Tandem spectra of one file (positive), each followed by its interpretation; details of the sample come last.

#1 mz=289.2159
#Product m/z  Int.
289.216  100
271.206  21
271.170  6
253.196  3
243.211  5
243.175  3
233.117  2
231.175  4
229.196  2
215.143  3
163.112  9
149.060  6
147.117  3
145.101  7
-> Composition C19H29O2+; not identified further. Confidence 1.00. RT 449 s.
Fragment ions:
  145.101 = C11H13+ loss of C8H16O2
  147.117 = C11H15+ loss of C8H14O2
  149.060 = C9H9O2+ loss of C10H20
  163.112 = C11H15O+ loss of C8H14O
  215.143 = C15H19O+ loss of C4H10O
  229.196 = C17H25+ loss of C2H4O2
  231.175 = C16H23O+ loss of C3H6O
  243.175 = C17H23O+ loss of C2H6O
  243.211 = C18H27+ loss of CH2O2
  253.196 = C19H25+ loss of 2 H2O
  271.206 = C19H27O+ loss of H2O
  289.216 = C19H29O2+ (precursor)

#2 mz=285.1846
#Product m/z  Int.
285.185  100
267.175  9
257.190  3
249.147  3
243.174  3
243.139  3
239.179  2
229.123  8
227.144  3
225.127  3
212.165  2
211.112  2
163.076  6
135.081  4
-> Composition C19H25O2+; not identified further. Confidence 1.00. RT 393 s.
Fragment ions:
  135.081 = C9H11O+ loss of C10H14O
  163.076 = C10H11O2+ loss of C9H14
  211.112 = C15H15O+ loss of C4H10O
  225.127 = C16H17O+ loss of C3H8O
  227.144 = C16H19O+ loss of C3H6O
  229.123 = C15H17O2+ loss of C4H8
  239.179 = C18H23+ loss of CH2O2
  243.139 = C16H19O2+ loss of C3H6
  243.174 = C17H23O+ loss of C2H2O
  257.190 = C18H25O+ loss of CO
  267.175 = C19H23O+ loss of H2O
  285.185 = C19H25O2+ (precursor)

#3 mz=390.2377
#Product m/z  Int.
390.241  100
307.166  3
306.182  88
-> Ion C21H32N3O4+, likely [M+H]+ of C21H31N3O4; structure open. Confidence 0.76. RT 396 s.
Fragment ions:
  306.182 = C16H24N3O3+ loss of C5H8O
  390.241 = C21H32N3O4+ (precursor)

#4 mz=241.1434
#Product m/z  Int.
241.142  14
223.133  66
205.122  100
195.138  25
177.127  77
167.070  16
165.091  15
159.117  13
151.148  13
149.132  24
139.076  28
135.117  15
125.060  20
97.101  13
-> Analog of 11a-Hydroxy-4,4,9-trimethyl-9-vinyl-1,2,3,4,9,10,11,11a-octahydrodibenzo[c,e]oxepine-5,7-dione (C=CC1(C)C=C2C(=O)OC(=O)C3=C(CCCC3(C)C)C2(O)CC1); mass difference -76.0313, -C6H4. (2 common, 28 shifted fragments) So [M+H]+ of C13H20O4. The scaffold is a hypothesis. RT 168 s.
Fragment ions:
  125.060 = C7H9O2+ loss of C6H12O2
  135.117 = C10H15+ loss of C3H6O4
  139.076 = C8H11O2+ loss of C5H10O2
  149.132 = C11H17+ loss of C2H4O4
  151.148 = C11H19+ loss of C2H2O4
  159.117 = C12H15+ loss of CH6O4
  165.091 = C10H13O2+ loss of C3H8O2
  167.070 = C9H11O3+ loss of C4H10O
  177.127 = C12H17O+ loss of CH2O2 + H2O
  195.138 = C12H19O2+ loss of CH2O2
  205.122 = C13H17O2+ loss of 2 H2O
  223.133 = C13H19O3+ loss of H2O
  241.142 = C13H21O4+ (precursor)

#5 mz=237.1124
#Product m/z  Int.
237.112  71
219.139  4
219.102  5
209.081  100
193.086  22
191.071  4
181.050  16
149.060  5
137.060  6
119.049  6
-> Ion C13H17O4+, likely [M+H]+ of C13H16O4; structure open. Confidence 0.76. RT 476 s.
Fragment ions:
  119.049 = C8H7O+ loss of C5H10O3
  137.060 = C8H9O2+ loss of C5H8O2
  149.060 = C9H9O2+ loss of C4H8O2
  181.050 = C9H9O4+ loss of C4H8
  193.086 = C11H13O3+ loss of C2H4O
  209.081 = C11H13O4+ loss of C2H4
  219.102 = C13H15O3+ loss of H2O
  237.112 = C13H17O4+ (precursor)

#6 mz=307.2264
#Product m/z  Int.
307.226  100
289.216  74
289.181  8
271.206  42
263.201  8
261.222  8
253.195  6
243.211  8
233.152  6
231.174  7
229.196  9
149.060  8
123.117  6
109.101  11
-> Composition C19H31O3+; not identified further. Confidence 1.00. RT 460 s.
Chance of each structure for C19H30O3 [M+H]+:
  Oxandrolone, CC12COC(=O)CC1CCC1C2CCC2(C)C1CCC2(C)O 0.07
  CC1=CCCC(C)(O)C2OC(C1)C1C(=O)CCC(C(C)C)C12 0.03
  none of these 0.90
Fragment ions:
  109.101 = C8H13+ loss of C11H18O3
  123.117 = C9H15+ loss of C10H16O3
  149.060 = C9H9O2+ loss of C10H22O
  229.196 = C17H25+ loss of C2H6O3
  231.174 = C16H23O+ loss of C3H8O2
  243.211 = C18H27+ loss of CH2O2 + H2O
  253.195 = C19H25+ loss of 3 H2O
  261.222 = C18H29O+ loss of CH2O2
  263.201 = C17H27O2+ loss of C2H4O
  271.206 = C19H27O+ loss of 2 H2O
  289.216 = C19H29O2+ loss of H2O
  307.226 = C19H31O3+ (precursor)

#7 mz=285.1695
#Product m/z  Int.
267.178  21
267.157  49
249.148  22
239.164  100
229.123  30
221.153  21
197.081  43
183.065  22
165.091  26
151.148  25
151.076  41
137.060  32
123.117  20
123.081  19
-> Ion C15H25O5+, likely [M+H]+ of C15H24O5; structure open. Confidence 0.90. RT 315 s.
Fragment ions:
  123.081 = C8H11O+ loss of C7H14O4
  123.117 = C9H15+ loss of C6H10O5
  137.060 = C8H9O2+ loss of C7H16O3
  151.076 = C9H11O2+ loss of C6H14O3
  151.148 = C11H19+ loss of C4H6O5
  165.091 = C10H13O2+ loss of C5H12O3
  183.065 = C9H11O4+ loss of C6H14O
  197.081 = C10H13O4+ loss of C5H12O
  221.153 = C14H21O2+ loss of CH2O2 + H2O
  239.164 = C14H23O3+ loss of CH2O2
  249.148 = C15H21O3+ loss of 2 H2O

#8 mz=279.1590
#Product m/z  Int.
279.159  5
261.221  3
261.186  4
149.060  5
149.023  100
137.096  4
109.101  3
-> Ion C16H23O4+, likely [M+H]+ of C16H22O4; structure open. Likely class: Benzene and substituted derivatives. Confidence 0.97. RT 411 s.
Chance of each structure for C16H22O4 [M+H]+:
  Dibutyl phthalate, CCCCOC(=O)c1ccccc1C(=O)OCCCC 0.30
  Diisobutyl phthalate, CC(C)COC(=O)c1ccccc1C(=O)OCC(C)C 0.07
  MEHP, CCCCC(CC)COC(=O)c1ccccc1C(=O)O 0.06
  Octyl hydrogen phthalate, CCCCCCCCOC(=O)c1ccccc1C(=O)O 0.05
  none of these 0.52
Fragment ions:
  137.096 = C9H13O+ loss of C7H10O3
  149.023 = C8H5O3+ loss of C8H18O
  149.060 = C9H9O2+ loss of C7H14O2
  279.159 = C16H23O4+ (precursor)

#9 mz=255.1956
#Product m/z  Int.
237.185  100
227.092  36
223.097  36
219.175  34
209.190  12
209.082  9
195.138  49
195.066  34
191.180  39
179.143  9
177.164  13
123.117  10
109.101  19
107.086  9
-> Composition C15H27O3+; not identified further. Confidence 1.00. RT 456 s.
Fragment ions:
  107.086 = C8H11+ loss of C7H16O3
  109.101 = C8H13+ loss of C7H14O3
  123.117 = C9H15+ loss of C6H12O3
  177.164 = C13H21+ loss of C2H6O3
  179.143 = C12H19O+ loss of C3H8O2
  191.180 = C14H23+ loss of CH2O2 + H2O
  195.138 = C12H19O2+ loss of C3H8O
  209.190 = C14H25O+ loss of CH2O2
  219.175 = C15H23O+ loss of 2 H2O
  237.185 = C15H25O2+ loss of H2O

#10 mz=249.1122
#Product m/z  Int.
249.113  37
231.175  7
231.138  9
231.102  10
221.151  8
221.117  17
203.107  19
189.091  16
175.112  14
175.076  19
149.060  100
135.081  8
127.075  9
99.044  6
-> Composition C14H17O4+; not identified further. Confidence 1.00. RT 369 s.
Fragment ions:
  99.044 = C5H7O2+ loss of C9H10O2
  127.075 = C7H11O2+ loss of C7H6O2
  135.081 = C9H11O+ loss of C5H6O3
  149.060 = C9H9O2+ loss of C5H8O2
  175.076 = C11H11O2+ loss of C3H6O2
  175.112 = C12H15O+ loss of C2H2O3
  189.091 = C12H13O2+ loss of C2H4O2
  203.107 = C13H15O2+ loss of CH2O2
  221.117 = C13H17O3+ loss of CO
  231.102 = C14H15O3+ loss of H2O
  249.113 = C14H17O4+ (precursor)

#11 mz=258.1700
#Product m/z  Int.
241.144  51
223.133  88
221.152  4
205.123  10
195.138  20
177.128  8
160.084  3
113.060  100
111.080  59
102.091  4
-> Composition C13H24NO4+; not identified further. Likely class: Lactones. Confidence 1.00. RT 351 s.
Fragment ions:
  111.080 = C7H11O+ loss of C6H13NO3
  113.060 = C6H9O2+ loss of C7H15NO2
  177.128 = C12H17O+ loss of CH7NO3
  195.138 = C12H19O2+ loss of CH5NO2
  205.123 = C13H17O2+ loss of 2 H2O + NH3
  223.133 = C13H19O3+ loss of H2O + NH3
  241.144 = C13H21O4+ loss of NH3

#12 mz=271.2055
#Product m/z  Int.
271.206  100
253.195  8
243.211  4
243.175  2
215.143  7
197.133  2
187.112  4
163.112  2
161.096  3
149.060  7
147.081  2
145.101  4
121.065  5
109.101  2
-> Composition C19H27O+; not identified further. Confidence 1.00. RT 624 s.
Fragment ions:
  109.101 = C8H13+ loss of C11H14O
  121.065 = C8H9O+ loss of C11H18
  145.101 = C11H13+ loss of C8H14O
  147.081 = C10H11O+ loss of C9H16
  161.096 = C11H13O+ loss of C8H14
  163.112 = C11H15O+ loss of C8H12
  187.112 = C13H15O+ loss of C6H12
  197.133 = C15H17+ loss of C4H10O
  215.143 = C15H19O+ loss of C4H8
  243.175 = C17H23O+ loss of C2H4
  243.211 = C18H27+ loss of CO
  253.195 = C19H25+ loss of H2O
  271.206 = C19H27O+ (precursor)

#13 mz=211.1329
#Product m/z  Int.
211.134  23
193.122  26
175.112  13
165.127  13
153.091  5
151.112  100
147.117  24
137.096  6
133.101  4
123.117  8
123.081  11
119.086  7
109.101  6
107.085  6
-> Composition C12H19O3+; not identified further. Confidence 1.00. RT 304 s.
Fragment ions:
  107.085 = C8H11+ loss of C4H8O3
  109.101 = C8H13+ loss of C4H6O3
  119.086 = C9H11+ loss of C3H8O3
  123.081 = C8H11O+ loss of C4H8O2
  123.117 = C9H15+ loss of C3H4O3
  133.101 = C10H13+ loss of C2H6O3
  137.096 = C9H13O+ loss of C3H6O2
  147.117 = C11H15+ loss of CH2O2 + H2O
  151.112 = C10H15O+ loss of C2H4O2
  153.091 = C9H13O2+ loss of C3H6O
  165.127 = C11H17O+ loss of CH2O2
  175.112 = C12H15O+ loss of 2 H2O
  193.122 = C12H17O2+ loss of H2O
  211.134 = C12H19O3+ (precursor)

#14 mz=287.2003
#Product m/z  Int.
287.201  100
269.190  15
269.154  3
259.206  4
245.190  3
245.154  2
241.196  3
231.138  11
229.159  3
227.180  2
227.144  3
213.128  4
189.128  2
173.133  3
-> Composition C19H27O2+; not identified further. Confidence 1.00. RT 433 s.
Fragment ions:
  173.133 = C13H17+ loss of C6H10O2
  189.128 = C13H17O+ loss of C6H10O
  213.128 = C15H17O+ loss of C4H10O
  227.144 = C16H19O+ loss of C3H8O
  227.180 = C17H23+ loss of C2H4O2
  229.159 = C16H21O+ loss of C3H6O
  231.138 = C15H19O2+ loss of C4H8
  241.196 = C18H25+ loss of CH2O2
  245.154 = C16H21O2+ loss of C3H6
  245.190 = C17H25O+ loss of C2H2O
  259.206 = C18H27O+ loss of CO
  269.190 = C19H25O+ loss of H2O
  287.201 = C19H27O2+ (precursor)

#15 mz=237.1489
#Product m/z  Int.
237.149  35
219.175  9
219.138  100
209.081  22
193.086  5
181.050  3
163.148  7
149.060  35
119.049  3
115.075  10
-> Ion C14H21O3+, likely [M+H]+ of C14H20O3; structure open. Confidence 0.95. RT 405 s.
Fragment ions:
  115.075 = C6H11O2+ loss of C8H10O
  149.060 = C9H9O2+ loss of C5H12O
  163.148 = C12H19+ loss of C2H2O3
  193.086 = C11H13O3+ loss of C3H8
  219.138 = C14H19O2+ loss of H2O
  237.149 = C14H21O3+ (precursor)

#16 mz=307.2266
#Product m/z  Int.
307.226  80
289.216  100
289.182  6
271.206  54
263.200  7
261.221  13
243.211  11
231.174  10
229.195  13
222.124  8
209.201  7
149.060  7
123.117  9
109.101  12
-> Composition C19H31O3+; not identified further. Confidence 1.00. RT 523 s.
Chance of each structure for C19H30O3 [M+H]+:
  Oxandrolone, CC12COC(=O)CC1CCC1C2CCC2(C)C1CCC2(C)O 0.07
  CC1=CCCC(C)(O)C2OC(C1)C1C(=O)CCC(C(C)C)C12 0.03
  none of these 0.90
Fragment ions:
  109.101 = C8H13+ loss of C11H18O3
  123.117 = C9H15+ loss of C10H16O3
  149.060 = C9H9O2+ loss of C10H22O
  229.195 = C17H25+ loss of C2H6O3
  231.174 = C16H23O+ loss of C3H8O2
  243.211 = C18H27+ loss of CH2O2 + H2O
  261.221 = C18H29O+ loss of CH2O2
  263.200 = C17H27O2+ loss of C2H4O
  271.206 = C19H27O+ loss of 2 H2O
  289.216 = C19H29O2+ loss of H2O
  307.226 = C19H31O3+ (precursor)

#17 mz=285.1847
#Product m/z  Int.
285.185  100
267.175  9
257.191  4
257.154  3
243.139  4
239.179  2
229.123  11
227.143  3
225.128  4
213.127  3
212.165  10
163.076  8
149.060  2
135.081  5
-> Composition C19H25O2+; not identified further. Confidence 1.00. RT 472 s.
Fragment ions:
  135.081 = C9H11O+ loss of C10H14O
  149.060 = C9H9O2+ loss of C10H16
  163.076 = C10H11O2+ loss of C9H14
  213.127 = C15H17O+ loss of C4H8O
  225.128 = C16H17O+ loss of C3H8O
  227.143 = C16H19O+ loss of C3H6O
  229.123 = C15H17O2+ loss of C4H8
  239.179 = C18H23+ loss of CH2O2
  243.139 = C16H19O2+ loss of C3H6
  257.154 = C17H21O2+ loss of C2H4
  257.191 = C18H25O+ loss of CO
  267.175 = C19H23O+ loss of H2O
  285.185 = C19H25O2+ (precursor)

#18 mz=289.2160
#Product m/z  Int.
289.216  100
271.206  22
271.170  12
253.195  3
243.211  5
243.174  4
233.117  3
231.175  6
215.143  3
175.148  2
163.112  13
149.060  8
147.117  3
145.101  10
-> Composition C19H29O2+; not identified further. Confidence 1.00. RT 387 s.
Fragment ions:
  145.101 = C11H13+ loss of C8H16O2
  147.117 = C11H15+ loss of C8H14O2
  149.060 = C9H9O2+ loss of C10H20
  163.112 = C11H15O+ loss of C8H14O
  175.148 = C13H19+ loss of C6H10O2
  215.143 = C15H19O+ loss of C4H10O
  231.175 = C16H23O+ loss of C3H6O
  243.174 = C17H23O+ loss of C2H6O
  243.211 = C18H27+ loss of CH2O2
  253.195 = C19H25+ loss of 2 H2O
  271.206 = C19H27O+ loss of H2O
  289.216 = C19H29O2+ (precursor)

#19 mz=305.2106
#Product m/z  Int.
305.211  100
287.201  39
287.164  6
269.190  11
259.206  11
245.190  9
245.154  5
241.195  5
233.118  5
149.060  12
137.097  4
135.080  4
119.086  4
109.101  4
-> Composition C19H29O3+; not identified further. Confidence 1.00. RT 433 s.
Fragment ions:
  109.101 = C8H13+ loss of C11H16O3
  119.086 = C9H11+ loss of C10H18O3
  135.080 = C9H11O+ loss of C10H18O2
  137.097 = C9H13O+ loss of C10H16O2
  149.060 = C9H9O2+ loss of C10H20O
  233.118 = C14H17O3+ loss of C5H12
  241.195 = C18H25+ loss of CH2O2 + H2O
  245.154 = C16H21O2+ loss of C3H8O
  245.190 = C17H25O+ loss of C2H4O2
  259.206 = C18H27O+ loss of CH2O2
  269.190 = C19H25O+ loss of 2 H2O
  287.201 = C19H27O2+ loss of H2O
  305.211 = C19H29O3+ (precursor)

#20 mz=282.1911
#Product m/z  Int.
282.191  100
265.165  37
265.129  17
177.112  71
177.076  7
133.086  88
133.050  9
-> Composition C12H28NO6+; not identified further. Likely class: Organooxygen compounds. Confidence 0.96. RT 266 s.
Fragment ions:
  133.050 = C5H9O4+ loss of C7H19NO2
  133.086 = C6H13O3+ loss of C6H15NO3
  177.112 = C8H17O4+ loss of C4H11NO2
  265.165 = C12H25O6+ loss of NH3
  282.191 = C12H28NO6+ (precursor)

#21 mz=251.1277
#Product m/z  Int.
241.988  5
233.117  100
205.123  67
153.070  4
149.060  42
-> Ion C14H19O4+, likely [M+H]+ of C14H18O4; structure open. Likely class: Organooxygen compounds. Confidence 0.99. RT 165 s.
Chance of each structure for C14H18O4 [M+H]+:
  5-(4-ethoxyphenyl)-3-methyl-5-oxopentanoic acid, CCOc1ccc(C(=O)CC(C)CC(=O)O)cc1 0.22
  6-(4-ethoxyphenyl)-6-oxohexanoic acid, CCOc1ccc(C(=O)CCCCC(=O)O)cc1 0.17
  none of these 0.61
Fragment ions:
  149.060 = C9H9O2+ loss of C5H10O2
  205.123 = C13H17O2+ loss of CH2O2
  233.117 = C14H17O3+ loss of H2O

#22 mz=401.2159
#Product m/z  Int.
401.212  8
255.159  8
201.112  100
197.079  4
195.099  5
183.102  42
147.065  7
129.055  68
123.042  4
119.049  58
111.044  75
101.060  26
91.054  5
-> Composition C20H33O8+; not identified further. Likely class: Carboxylic acids and derivatives. Confidence 1.00. RT 345 s.
Fragment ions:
  91.054 = C7H7+
  101.060 = C5H9O2+
  111.044 = C6H7O2+
  119.049 = C8H7O+
  129.055 = C6H9O3+
  147.065 = C6H11O4+
  183.102 = C10H15O3+
  201.112 = C10H17O4+
  255.159 = C14H23O4+ loss of C6H10O4

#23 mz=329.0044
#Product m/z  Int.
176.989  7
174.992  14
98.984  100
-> Ion C10H14KN2O4S2+, likely [M+K]+ of C10H14N2O4S2; structure open. Likely class: Benzene and substituted derivatives. Confidence 1.00. RT 478 s.
Fragment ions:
  98.984 = C2H4KO2+
  176.989 = C6H6KN2S+ loss of C4H8O4S

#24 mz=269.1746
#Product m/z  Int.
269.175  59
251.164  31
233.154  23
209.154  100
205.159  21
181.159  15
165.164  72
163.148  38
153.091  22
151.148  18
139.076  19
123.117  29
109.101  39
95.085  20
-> Composition C15H25O4+; not identified further. Confidence 0.99. RT 164 s.
Fragment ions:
  95.085 = C7H11+ loss of C8H14O4
  109.101 = C8H13+ loss of C7H12O4
  123.117 = C9H15+ loss of C6H10O4
  139.076 = C8H11O2+ loss of C7H14O2
  151.148 = C11H19+ loss of C4H6O4
  153.091 = C9H13O2+ loss of C6H12O2
  163.148 = C12H19+ loss of C3H6O4
  165.164 = C12H21+ loss of C3H4O4
  181.159 = C12H21O+ loss of C3H4O3
  205.159 = C14H21O+ loss of CH2O2 + H2O
  209.154 = C13H21O2+ loss of C2H4O2
  233.154 = C15H21O2+ loss of 2 H2O
  251.164 = C15H23O3+ loss of H2O
  269.175 = C15H25O4+ (precursor)

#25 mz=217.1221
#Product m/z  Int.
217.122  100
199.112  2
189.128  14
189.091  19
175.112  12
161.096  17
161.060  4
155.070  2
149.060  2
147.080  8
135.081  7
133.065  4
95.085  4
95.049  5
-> Composition C14H17O2+; not identified further. Confidence 0.98. RT 514 s.
Fragment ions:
  95.049 = C6H7O+ loss of C8H10O
  95.085 = C7H11+ loss of C7H6O2
  133.065 = C9H9O+ loss of C5H8O
  135.081 = C9H11O+ loss of C5H6O
  147.080 = C10H11O+ loss of C4H6O
  149.060 = C9H9O2+ loss of C5H8
  161.060 = C10H9O2+ loss of C4H8
  161.096 = C11H13O+ loss of C3H4O
  175.112 = C12H15O+ loss of C2H2O
  189.091 = C12H13O2+ loss of C2H4
  189.128 = C13H17O+ loss of CO
  199.112 = C14H15O+ loss of H2O
  217.122 = C14H17O2+ (precursor)

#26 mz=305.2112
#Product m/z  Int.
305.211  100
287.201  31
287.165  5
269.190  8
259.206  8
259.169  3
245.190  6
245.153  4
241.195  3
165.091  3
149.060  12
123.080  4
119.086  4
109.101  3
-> Composition C19H29O3+; not identified further. Confidence 1.00. RT 502 s.
Fragment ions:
  109.101 = C8H13+ loss of C11H16O3
  119.086 = C9H11+ loss of C10H18O3
  123.080 = C8H11O+ loss of C11H18O2
  149.060 = C9H9O2+ loss of C10H20O
  165.091 = C10H13O2+ loss of C9H16O
  241.195 = C18H25+ loss of CH2O2 + H2O
  245.153 = C16H21O2+ loss of C3H8O
  245.190 = C17H25O+ loss of C2H4O2
  259.169 = C17H23O2+ loss of C2H6O
  259.206 = C18H27O+ loss of CH2O2
  269.190 = C19H25O+ loss of 2 H2O
  287.201 = C19H27O2+ loss of H2O
  305.211 = C19H29O3+ (precursor)

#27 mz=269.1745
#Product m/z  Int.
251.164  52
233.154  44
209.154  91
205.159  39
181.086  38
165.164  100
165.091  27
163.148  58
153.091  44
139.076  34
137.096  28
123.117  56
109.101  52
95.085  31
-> Composition C15H25O4+; not identified further. Confidence 0.99. RT 301 s.
Fragment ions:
  95.085 = C7H11+ loss of C8H14O4
  109.101 = C8H13+ loss of C7H12O4
  123.117 = C9H15+ loss of C6H10O4
  137.096 = C9H13O+ loss of C6H12O3
  139.076 = C8H11O2+ loss of C7H14O2
  153.091 = C9H13O2+ loss of C6H12O2
  163.148 = C12H19+ loss of C3H6O4
  165.091 = C10H13O2+ loss of C5H12O2
  165.164 = C12H21+ loss of C3H4O4
  181.086 = C10H13O3+ loss of C5H12O
  205.159 = C14H21O+ loss of CH2O2 + H2O
  209.154 = C13H21O2+ loss of C2H4O2
  233.154 = C15H21O2+ loss of 2 H2O
  251.164 = C15H23O3+ loss of H2O

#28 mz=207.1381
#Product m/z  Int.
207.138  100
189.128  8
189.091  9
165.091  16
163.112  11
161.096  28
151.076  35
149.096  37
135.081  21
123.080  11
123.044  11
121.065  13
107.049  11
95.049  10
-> Ion C13H19O2+, likely [M+H]+ of C13H18O2; structure open. Confidence 0.79. RT 385 s.
Fragment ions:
  95.049 = C6H7O+ loss of C7H12O
  107.049 = C7H7O+ loss of C6H12O
  121.065 = C8H9O+ loss of C5H10O
  123.044 = C7H7O2+ loss of C6H12
  123.080 = C8H11O+ loss of C5H8O
  135.081 = C9H11O+ loss of C4H8O
  149.096 = C10H13O+ loss of C3H6O
  151.076 = C9H11O2+ loss of C4H8
  161.096 = C11H13O+ loss of C2H6O
  163.112 = C11H15O+ loss of C2H4O
  165.091 = C10H13O2+ loss of C3H6
  189.128 = C13H17O+ loss of H2O
  207.138 = C13H19O2+ (precursor)

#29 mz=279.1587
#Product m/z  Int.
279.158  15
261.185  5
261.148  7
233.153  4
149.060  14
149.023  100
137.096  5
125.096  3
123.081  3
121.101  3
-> Ion C16H23O4+, likely [M+H]+ of C16H22O4; structure open. Likely class: Benzene and substituted derivatives. Confidence 0.95. RT 349 s.
Chance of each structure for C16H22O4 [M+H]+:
  Dibutyl phthalate, CCCCOC(=O)c1ccccc1C(=O)OCCCC 0.30
  Diisobutyl phthalate, CC(C)COC(=O)c1ccccc1C(=O)OCC(C)C 0.07
  MEHP, CCCCC(CC)COC(=O)c1ccccc1C(=O)O 0.06
  Octyl hydrogen phthalate, CCCCCCCCOC(=O)c1ccccc1C(=O)O 0.05
  none of these 0.52
Fragment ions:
  137.096 = C9H13O+ loss of C7H10O3
  149.023 = C8H5O3+ loss of C8H18O
  149.060 = C9H9O2+ loss of C7H14O2
  233.153 = C15H21O2+ loss of CH2O2
  261.148 = C16H21O3+ loss of H2O
  279.158 = C16H23O4+ (precursor)

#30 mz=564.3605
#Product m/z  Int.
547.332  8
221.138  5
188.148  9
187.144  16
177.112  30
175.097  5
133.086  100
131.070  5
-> [M+NH4]+ of C24H50O13: dodecaethylene glycol, OCCOCCOCCOCCOCCOCCOCCOCCOCCOCCOCCOCCO, or an isomer much like it. Likely class: Organooxygen compounds. Confidence 0.94. RT 206 s.
Chance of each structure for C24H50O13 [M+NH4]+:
  dodecaethylene glycol, OCCOCCOCCOCCOCCOCCOCCOCCOCCOCCOCCOCCO 0.45
  none of these 0.55
Fragment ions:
  131.070 = C6H11O3+
  133.086 = C6H13O3+
  175.097 = C8H15O4+
  177.112 = C8H17O4+
  221.138 = C10H21O5+
  547.332 = C24H51O13+ loss of NH3

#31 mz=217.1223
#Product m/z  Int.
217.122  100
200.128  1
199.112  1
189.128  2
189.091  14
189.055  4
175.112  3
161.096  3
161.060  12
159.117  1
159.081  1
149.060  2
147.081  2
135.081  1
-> Composition C14H17O2+; not identified further. Confidence 0.99. RT 354 s.
Fragment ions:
  135.081 = C9H11O+ loss of C5H6O
  147.081 = C10H11O+ loss of C4H6O
  149.060 = C9H9O2+ loss of C5H8
  159.081 = C11H11O+ loss of C3H6O
  159.117 = C12H15+ loss of C2H2O2
  161.060 = C10H9O2+ loss of C4H8
  161.096 = C11H13O+ loss of C3H4O
  175.112 = C12H15O+ loss of C2H2O
  189.091 = C12H13O2+ loss of C2H4
  189.128 = C13H17O+ loss of CO
  199.112 = C14H15O+ loss of H2O
  217.122 = C14H17O2+ (precursor)

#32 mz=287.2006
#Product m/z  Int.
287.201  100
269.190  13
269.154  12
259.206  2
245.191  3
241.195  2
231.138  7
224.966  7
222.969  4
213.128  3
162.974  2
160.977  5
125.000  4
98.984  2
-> Composition C19H27O2+; not identified further. Confidence 1.00. RT 371 s.
Fragment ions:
  213.128 = C15H17O+ loss of C4H10O
  231.138 = C15H19O2+ loss of C4H8
  241.195 = C18H25+ loss of CH2O2
  245.191 = C17H25O+ loss of C2H2O
  259.206 = C18H27O+ loss of CO
  269.190 = C19H25O+ loss of H2O
  287.201 = C19H27O2+ (precursor)

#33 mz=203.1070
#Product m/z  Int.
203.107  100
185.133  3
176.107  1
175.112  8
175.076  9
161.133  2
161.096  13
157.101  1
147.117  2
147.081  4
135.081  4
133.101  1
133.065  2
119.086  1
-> Composition C13H15O2+; not identified further. Confidence 0.98. RT 419 s.
Fragment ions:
  119.086 = C9H11+ loss of C4H4O2
  133.065 = C9H9O+ loss of C4H6O
  133.101 = C10H13+ loss of C3H2O2
  135.081 = C9H11O+ loss of C4H4O
  147.081 = C10H11O+ loss of C3H4O
  147.117 = C11H15+ loss of C2O2
  157.101 = C12H13+ loss of CH2O2
  161.096 = C11H13O+ loss of C2H2O
  175.076 = C11H11O2+ loss of C2H4
  175.112 = C12H15O+ loss of CO
  203.107 = C13H15O2+ (precursor)

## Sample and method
Organism: Homo sapiens
Instrument: LTQ Orbitrap Velos
Method: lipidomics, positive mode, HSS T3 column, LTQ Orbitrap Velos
Treatment: icMERS-CoV infection
Time: 36 h
Material: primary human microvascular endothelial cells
Extract: MPLEx chloroform phase (lipids)
Data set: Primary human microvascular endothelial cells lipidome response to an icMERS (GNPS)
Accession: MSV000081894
